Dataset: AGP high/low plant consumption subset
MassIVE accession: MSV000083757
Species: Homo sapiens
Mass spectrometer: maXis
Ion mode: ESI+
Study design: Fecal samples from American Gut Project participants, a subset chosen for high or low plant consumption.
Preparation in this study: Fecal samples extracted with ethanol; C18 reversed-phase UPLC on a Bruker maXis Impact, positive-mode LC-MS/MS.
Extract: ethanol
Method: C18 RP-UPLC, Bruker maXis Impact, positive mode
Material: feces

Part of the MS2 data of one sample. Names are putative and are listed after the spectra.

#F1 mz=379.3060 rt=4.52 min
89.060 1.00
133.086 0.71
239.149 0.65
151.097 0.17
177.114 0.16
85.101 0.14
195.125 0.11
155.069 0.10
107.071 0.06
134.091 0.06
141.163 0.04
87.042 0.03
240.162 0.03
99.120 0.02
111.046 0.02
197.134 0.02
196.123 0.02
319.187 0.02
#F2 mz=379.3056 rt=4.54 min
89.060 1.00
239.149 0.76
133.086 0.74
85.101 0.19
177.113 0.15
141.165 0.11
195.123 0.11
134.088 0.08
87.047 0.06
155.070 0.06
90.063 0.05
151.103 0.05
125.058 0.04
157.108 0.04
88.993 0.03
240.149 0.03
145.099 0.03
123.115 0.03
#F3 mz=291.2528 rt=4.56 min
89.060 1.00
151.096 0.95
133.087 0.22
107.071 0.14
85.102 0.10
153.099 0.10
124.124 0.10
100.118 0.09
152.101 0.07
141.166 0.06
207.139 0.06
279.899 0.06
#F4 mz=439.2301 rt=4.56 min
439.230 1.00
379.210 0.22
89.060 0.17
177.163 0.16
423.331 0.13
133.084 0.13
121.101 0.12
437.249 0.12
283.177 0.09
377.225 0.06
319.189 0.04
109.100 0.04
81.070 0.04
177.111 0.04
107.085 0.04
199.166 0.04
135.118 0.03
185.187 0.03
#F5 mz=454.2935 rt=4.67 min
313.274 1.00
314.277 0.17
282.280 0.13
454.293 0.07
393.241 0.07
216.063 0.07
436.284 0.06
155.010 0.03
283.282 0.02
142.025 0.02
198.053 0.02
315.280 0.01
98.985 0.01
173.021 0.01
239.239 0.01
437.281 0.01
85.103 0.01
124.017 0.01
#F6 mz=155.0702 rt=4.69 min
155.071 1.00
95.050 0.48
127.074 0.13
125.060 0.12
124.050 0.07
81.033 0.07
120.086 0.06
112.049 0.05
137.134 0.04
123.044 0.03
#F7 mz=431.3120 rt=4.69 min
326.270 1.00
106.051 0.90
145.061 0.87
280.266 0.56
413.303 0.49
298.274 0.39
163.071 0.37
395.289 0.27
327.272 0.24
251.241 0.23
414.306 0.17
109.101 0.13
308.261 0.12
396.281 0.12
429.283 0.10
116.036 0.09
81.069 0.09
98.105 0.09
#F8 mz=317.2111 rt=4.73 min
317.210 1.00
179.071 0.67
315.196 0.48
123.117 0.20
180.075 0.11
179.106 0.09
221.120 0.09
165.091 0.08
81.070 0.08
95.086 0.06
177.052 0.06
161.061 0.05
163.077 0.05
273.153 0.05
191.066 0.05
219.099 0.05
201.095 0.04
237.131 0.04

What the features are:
F1 (379.3060): Likely formula C20H42O6 ([M+H]+, ion C20H43O6+).
Possible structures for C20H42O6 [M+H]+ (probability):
2-[2-[2-[2-(2-decoxyethoxy)ethoxy]ethoxy]ethoxy]ethanol, CCCCCCCCCCOCCOCCOCCOCCOCCO (43%)
CCCCCCCCC(C)OCCOCCOCCOCCOCCO (17%)
CCCCCCC(C)CCOCCOCCOCCOCCOCCO (4%)
not listed (36%)
F2 (379.3056): Likely formula C20H42O6 ([M+H]+, ion C20H43O6+). Class: Organooxygen compounds.
Possible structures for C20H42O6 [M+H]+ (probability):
2-[2-[2-[2-(2-decoxyethoxy)ethoxy]ethoxy]ethoxy]ethanol, CCCCCCCCCCOCCOCCOCCOCCOCCO (43%)
CCCCCCCCC(C)OCCOCCOCCOCCOCCO (17%)
CCCCCCC(C)CCOCCOCCOCCOCCOCCO (4%)
not listed (36%)
F3 (291.2528): Likely formula C16H34O4 ([M+H]+, ion C16H35O4+). Class: Organooxygen compounds.
Possible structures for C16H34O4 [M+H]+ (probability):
2-[2-(2-decoxyethoxy)ethoxy]ethanol, CCCCCCCCCCOCCOCCOCCO (30%)
2-[2-[2-(8-methylnonoxy)ethoxy]ethoxy]ethanol, CC(C)CCCCCCCOCCOCCOCCO (16%)
2-[2-[2-(7-methylnonoxy)ethoxy]ethoxy]ethanol, CCC(C)CCCCCCOCCOCCOCCO (6%)
2-[2-[2-(3-methylnonoxy)ethoxy]ethoxy]ethanol, CCCCCCC(C)CCOCCOCCOCCO (6%)
not listed (42%)
F4 (439.2301): Likely formula C21H36O8 ([M+Na]+, ion C21H36NaO8+).
F5 (454.2935): Fragments are those of a lysophosphatidylethanolamine. Mass fits LPE 16:0, C21H44NO7P, as [M+H]+. The spectrum gives chain length, not branching or attachment site.
F6 (155.0702): Ion formula C8H11O3+; adduct and structure open.
F7 (431.3120): Likely formula C22H42N2O6 ([M+H]+, ion C22H43N2O6+). Class: Carboxylic acids and derivatives.
Possible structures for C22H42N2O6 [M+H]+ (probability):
N-3-hydroxy-13-methyl-hexadecanoyl glycyl-serine, CC(C)CCCCCCCCCCCC(O)CC(=O)NCC(=O)NC(CO)C(=O)O (30%)
CCCCCCCCCCCCCCC(O)CC(=O)NCC(=O)NC(CO)C(=O)O (in silico) (3%)
CCCC(C)CCCCCCCCCC(O)CC(=O)NCC(=O)NC(CO)C(=O)O (3%)
not listed (64%)
F8 (317.2111): Likely formula C20H28O3 ([M+H]+, ion C20H29O3+).
Possible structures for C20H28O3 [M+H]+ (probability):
11-Hydroxysugiol, CC(C)c1cc2c(c(O)c1O)C1(C)CCCC(C)(C)C1CC2=O (12%)
CC(C)c1cc2c(cc1O)C1(C)CCCC(C)(C)C1CC(=O)O2 (4%)
CC(C)c1cc(O)c2c(c1O)C(=O)CC1C(C)(C)CCCC21C (3%)
not listed (81%)
